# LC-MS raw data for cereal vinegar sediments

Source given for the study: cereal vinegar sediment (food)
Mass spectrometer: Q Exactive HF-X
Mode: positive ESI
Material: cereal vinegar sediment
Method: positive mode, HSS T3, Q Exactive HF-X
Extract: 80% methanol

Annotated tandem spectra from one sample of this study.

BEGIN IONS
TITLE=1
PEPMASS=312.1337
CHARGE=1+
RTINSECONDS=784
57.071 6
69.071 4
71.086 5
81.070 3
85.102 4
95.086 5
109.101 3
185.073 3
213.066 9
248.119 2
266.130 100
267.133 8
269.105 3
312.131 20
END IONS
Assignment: Likely formula C17H17N3O3 ([M+H]+, ion C17H18N3O3+).
Candidates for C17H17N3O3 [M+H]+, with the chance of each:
- CC(C)C(NC(=O)c1cc2c(cn1)[nH]c1ccccc12)C(=O)O (0.31)
- CC(C)C(NC(=O)c1nccc2c1[nH]c1ccccc12)C(=O)O (in silico) (0.09)
- none of these (0.60)
Annotated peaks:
- 57.071 C4H9+
- 71.086 C5H11+
- 95.086 C7H11+
- 213.066 C12H9N2O2+ (C5H9NO lost)
- 266.130 C16H16N3O+ (CH2O2 lost)

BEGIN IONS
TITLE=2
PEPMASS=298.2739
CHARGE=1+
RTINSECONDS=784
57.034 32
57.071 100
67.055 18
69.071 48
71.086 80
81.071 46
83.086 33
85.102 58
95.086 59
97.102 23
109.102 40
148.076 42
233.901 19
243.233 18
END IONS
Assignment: Composition C18H36NO2+; not identified further.
Annotated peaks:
- 57.034 C3H5O+
- 57.071 C4H9+
- 67.055 C5H7+
- 69.071 C5H9+
- 71.086 C5H11+
- 81.071 C6H9+
- 83.086 C6H11+
- 85.102 C6H13+
- 95.086 C7H11+
- 97.102 C7H13+
- 109.102 C8H13+
- 243.233 C15H31O2+ (C3H5N lost)

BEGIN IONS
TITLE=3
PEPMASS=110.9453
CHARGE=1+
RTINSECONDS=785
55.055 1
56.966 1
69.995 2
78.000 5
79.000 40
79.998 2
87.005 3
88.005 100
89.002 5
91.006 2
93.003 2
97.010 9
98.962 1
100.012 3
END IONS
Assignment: Not annotated.

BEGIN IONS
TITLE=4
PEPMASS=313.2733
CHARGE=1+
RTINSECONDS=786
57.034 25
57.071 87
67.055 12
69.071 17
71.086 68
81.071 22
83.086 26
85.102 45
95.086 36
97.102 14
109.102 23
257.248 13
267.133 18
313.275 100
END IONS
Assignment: Composition C19H37O3+; not identified further. Likely class: Glycerolipids.
Annotated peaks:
- 57.034 C3H5O+
- 57.071 C4H9+
- 67.055 C5H7+
- 69.071 C5H9+
- 71.086 C5H11+
- 81.071 C6H9+
- 83.086 C6H11+
- 85.102 C6H13+
- 95.086 C7H11+
- 97.102 C7H13+
- 109.102 C8H13+
- 257.248 C16H33O2+ (C3H4O lost)
- 313.275 C19H37O3+ precursor

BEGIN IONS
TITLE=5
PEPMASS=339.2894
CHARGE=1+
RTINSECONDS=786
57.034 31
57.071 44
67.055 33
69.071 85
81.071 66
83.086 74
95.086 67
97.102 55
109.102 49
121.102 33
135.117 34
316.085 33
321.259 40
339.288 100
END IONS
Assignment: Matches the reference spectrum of MG 18:1: C21H40O4, ion [M+H-H2O]+. Belongs to monoacylglycerol.
Annotated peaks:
- 57.034 C3H5O+
- 57.071 C4H9+
- 67.055 C5H7+
- 69.071 C5H9+
- 81.071 C6H9+
- 83.086 C6H11+
- 95.086 C7H11+
- 97.102 C7H13+
- 109.102 C8H13+
- 121.102 C9H13+
- 135.117 C10H15+
- 339.288 C21H39O3+ precursor

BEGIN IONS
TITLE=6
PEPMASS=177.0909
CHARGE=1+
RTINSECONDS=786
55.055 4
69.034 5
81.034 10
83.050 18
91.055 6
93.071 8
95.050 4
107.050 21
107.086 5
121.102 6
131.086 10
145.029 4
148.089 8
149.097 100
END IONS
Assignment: Composition C11H13O2+; not identified further. May be an in-source fragment.
Annotated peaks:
- 69.034 C4H5O+
- 81.034 C5H5O+ (C6H8O lost)
- 83.050 C5H7O+ (C6H6O lost)
- 91.055 C7H7+ (C4H6O2 lost)
- 93.071 C7H9+ (C4H4O2 lost)
- 107.050 C7H7O+ (C4H6O lost)
- 107.086 C8H11+ (C3H2O2 lost)
- 121.102 C9H13+ (C2O2 lost)
- 131.086 C10H11+ (CH2O2 lost)
- 149.097 C10H13O+ (CO lost)

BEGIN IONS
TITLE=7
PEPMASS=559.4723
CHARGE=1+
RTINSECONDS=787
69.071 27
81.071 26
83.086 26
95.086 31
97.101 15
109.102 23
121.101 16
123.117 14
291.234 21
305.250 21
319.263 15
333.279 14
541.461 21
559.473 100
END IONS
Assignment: Composition C36H63O4+; not identified further.
Annotated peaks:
- 69.071 C5H9+
- 81.071 C6H9+
- 83.086 C6H11+
- 95.086 C7H11+
- 97.101 C7H13+
- 109.102 C8H13+
- 121.101 C9H13+
- 123.117 C9H15+
- 291.234 C19H31O2+
- 305.250 C20H33O2+
- 559.473 C36H63O4+ precursor

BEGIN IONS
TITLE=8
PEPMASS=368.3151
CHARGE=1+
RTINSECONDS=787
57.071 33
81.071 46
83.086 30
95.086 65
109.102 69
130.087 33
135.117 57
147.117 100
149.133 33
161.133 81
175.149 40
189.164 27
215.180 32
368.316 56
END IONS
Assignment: Tentative composition C22H42NO3+.
Annotated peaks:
- 57.071 C4H9+
- 81.071 C6H9+
- 83.086 C6H11+
- 95.086 C7H11+
- 109.102 C8H13+
- 130.087 C6H12NO2+
- 135.117 C10H15+
- 147.117 C11H15+
- 149.133 C11H17+
- 161.133 C12H17+
- 175.149 C13H19+
- 189.164 C14H21+
- 368.316 C22H42NO3+ precursor

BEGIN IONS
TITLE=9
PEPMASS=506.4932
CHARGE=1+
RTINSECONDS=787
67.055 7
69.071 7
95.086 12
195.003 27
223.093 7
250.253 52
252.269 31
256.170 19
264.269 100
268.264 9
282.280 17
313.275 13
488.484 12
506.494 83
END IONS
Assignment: Lipid: Cer 33:1;O2 (C33H65NO3, [M+H-H2O]+). Sum composition; the individual chains are not resolved.
Annotated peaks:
- 67.055 C5H7+
- 69.071 C5H9+
- 95.086 C7H11+
- 250.253 C17H32N+
- 252.269 C17H34N+
- 264.269 C18H34N+
- 268.264 C17H34NO+
- 282.280 C18H36NO+
- 488.484 C33H62NO+ (H2O lost)
- 506.494 C33H64NO2+ precursor

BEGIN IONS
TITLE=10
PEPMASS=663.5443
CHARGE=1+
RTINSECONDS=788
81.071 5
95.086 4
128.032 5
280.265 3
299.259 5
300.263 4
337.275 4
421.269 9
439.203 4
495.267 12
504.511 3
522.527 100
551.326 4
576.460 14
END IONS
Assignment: Lipid PE-Cer 34:0;O2 (C36H75N2O6P, [M+H]+); chains and positions are not fixed.
Annotated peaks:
- 81.071 C6H9+
- 95.086 C7H11+
- 299.259 C18H35O3+
- 522.527 C34H68NO2+

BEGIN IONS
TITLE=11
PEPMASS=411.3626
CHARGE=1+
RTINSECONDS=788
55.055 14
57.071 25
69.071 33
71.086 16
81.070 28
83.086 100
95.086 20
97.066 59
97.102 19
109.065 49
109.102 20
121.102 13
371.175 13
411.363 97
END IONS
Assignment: Composition C29H47O+; not identified further.
Annotated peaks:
- 55.055 C4H7+
- 57.071 C4H9+
- 69.071 C5H9+
- 71.086 C5H11+
- 81.070 C6H9+
- 83.086 C6H11+
- 95.086 C7H11+
- 97.066 C6H9O+
- 97.102 C7H13+
- 109.065 C7H9O+
- 109.102 C8H13+
- 121.102 C9H13+
- 411.363 C29H47O+ precursor

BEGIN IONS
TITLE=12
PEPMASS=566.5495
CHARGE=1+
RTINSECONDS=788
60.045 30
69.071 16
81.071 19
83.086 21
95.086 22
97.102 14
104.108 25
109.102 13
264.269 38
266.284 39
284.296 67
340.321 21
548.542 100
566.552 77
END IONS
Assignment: [M+H]+ of Cer 18:1;O2/18:0, C36H71NO3 (rule-based lipid annotation).
Annotated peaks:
- 60.045 C2H6NO+
- 69.071 C5H9+
- 81.071 C6H9+
- 83.086 C6H11+
- 95.086 C7H11+
- 97.102 C7H13+
- 109.102 C8H13+
- 264.269 C18H34N+
- 284.296 C18H38NO+
- 548.542 C36H70NO2+ (H2O lost)
- 566.552 C36H72NO3+ precursor

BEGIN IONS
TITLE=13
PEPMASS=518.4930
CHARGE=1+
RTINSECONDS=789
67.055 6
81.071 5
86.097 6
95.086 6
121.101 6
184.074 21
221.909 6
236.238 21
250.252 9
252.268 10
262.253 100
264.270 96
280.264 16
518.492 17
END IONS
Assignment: Fragments are those of a ceramide. Mass fits Cer 34:2;O2, C34H65NO3, as [M+H-H2O]+.
Annotated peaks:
- 67.055 C5H7+
- 81.071 C6H9+
- 95.086 C7H11+
- 121.101 C9H13+
- 236.238 C16H30N+
- 262.253 C18H32N+
- 264.270 C18H34N+
- 280.264 C18H34NO+
- 518.492 C34H64NO2+ precursor

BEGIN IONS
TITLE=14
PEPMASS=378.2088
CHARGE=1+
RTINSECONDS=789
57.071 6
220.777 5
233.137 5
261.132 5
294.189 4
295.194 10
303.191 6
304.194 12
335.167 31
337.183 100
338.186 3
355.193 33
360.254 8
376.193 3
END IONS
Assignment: No annotation.

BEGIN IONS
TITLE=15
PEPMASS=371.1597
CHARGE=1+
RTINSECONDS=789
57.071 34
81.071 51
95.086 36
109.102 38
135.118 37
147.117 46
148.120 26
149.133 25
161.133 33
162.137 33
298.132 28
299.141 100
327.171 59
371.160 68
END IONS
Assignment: Best formula C20H22N2O5 as [M+H]+; not identified further.
Annotated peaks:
- 57.071 C4H9+
- 81.071 C6H9+
- 95.086 C7H11+
- 109.102 C8H13+
- 135.118 C10H15+
- 147.117 C11H15+
- 149.133 C11H17+
- 161.133 C12H17+
- 298.132 C17H18N2O3+•
- 299.141 C17H19N2O3+ (C3H4O2 lost)
- 327.171 C19H23N2O3+ (CO2 lost)
- 371.160 C20H23N2O5+ precursor

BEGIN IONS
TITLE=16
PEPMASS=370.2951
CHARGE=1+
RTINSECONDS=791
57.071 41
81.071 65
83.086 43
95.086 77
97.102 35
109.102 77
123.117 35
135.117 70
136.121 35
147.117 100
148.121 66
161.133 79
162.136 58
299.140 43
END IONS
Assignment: Composition C21H40NO4+; not identified further.
Annotated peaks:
- 57.071 C4H9+
- 81.071 C6H9+
- 83.086 C6H11+
- 95.086 C7H11+
- 97.102 C7H13+
- 109.102 C8H13+
- 123.117 C9H15+
- 135.117 C10H15+
- 147.117 C11H15+
- 161.133 C12H17+

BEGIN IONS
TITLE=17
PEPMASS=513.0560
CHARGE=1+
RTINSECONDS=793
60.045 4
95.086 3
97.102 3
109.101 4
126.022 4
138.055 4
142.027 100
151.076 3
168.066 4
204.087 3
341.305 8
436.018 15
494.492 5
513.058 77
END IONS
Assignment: Not annotated.

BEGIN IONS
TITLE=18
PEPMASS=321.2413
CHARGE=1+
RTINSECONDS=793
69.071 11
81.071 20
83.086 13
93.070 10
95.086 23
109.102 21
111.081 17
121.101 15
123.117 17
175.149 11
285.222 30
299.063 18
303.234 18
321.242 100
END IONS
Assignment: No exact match. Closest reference: Androstane-3,17-diol, CC12CCC3C(CCC4CC(O)CCC43C)C1CCC2O ([M+H]+ 293.2475), shifted by +27.9949 (+CO). 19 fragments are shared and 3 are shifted. Formula C20H32O3, [M+H]+. The scaffold is a hypothesis.
Annotated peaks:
- 69.071 C5H9+
- 81.071 C6H9+
- 83.086 C6H11+
- 93.070 C7H9+
- 95.086 C7H11+
- 109.102 C8H13+
- 111.081 C7H11O+
- 121.101 C9H13+
- 123.117 C9H15+
- 175.149 C13H19+
- 285.222 C20H29O+ (2 H2O lost)
- 303.234 C20H31O2+ (H2O lost)
- 321.242 C20H33O3+ precursor

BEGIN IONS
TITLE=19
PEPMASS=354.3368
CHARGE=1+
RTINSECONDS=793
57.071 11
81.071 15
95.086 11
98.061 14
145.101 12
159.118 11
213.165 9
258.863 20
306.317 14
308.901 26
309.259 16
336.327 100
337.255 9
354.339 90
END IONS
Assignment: Tentative composition C22H44NO2+.
Annotated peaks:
- 57.071 C4H9+
- 81.071 C6H9+
- 95.086 C7H11+
- 98.061 C5H8NO+
- 145.101 C11H13+
- 159.118 C12H15+
- 306.317 C21H40N+ (CH4O2 lost)
- 336.327 C22H42NO+ (H2O lost)
- 354.339 C22H44NO2+ precursor

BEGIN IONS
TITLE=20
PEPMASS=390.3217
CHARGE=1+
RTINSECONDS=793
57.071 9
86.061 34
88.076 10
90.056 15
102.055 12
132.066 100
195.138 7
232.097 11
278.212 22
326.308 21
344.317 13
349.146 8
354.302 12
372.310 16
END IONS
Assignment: Likely formula C21H43NO5 ([M+H]+, ion C21H44NO5+).
Candidates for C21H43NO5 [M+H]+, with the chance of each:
- CCCCCCCCCCCCCCC(O)C(O)C(CO)NC(C)C(=O)O (in silico) (0.18)
- none of these (0.82)
Annotated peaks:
- 57.071 C4H9+
- 86.061 C4H8NO+
- 88.076 C4H10NO+
- 90.056 C3H8NO2+
- 102.055 C4H8NO2+
- 132.066 C5H10NO3+
- 195.138 C12H19O2+
- 326.308 C20H40NO2+ (CH2O2 + H2O lost)
- 344.317 C20H42NO3+ (CH2O2 lost)
- 354.302 C21H40NO3+ (2 H2O lost)
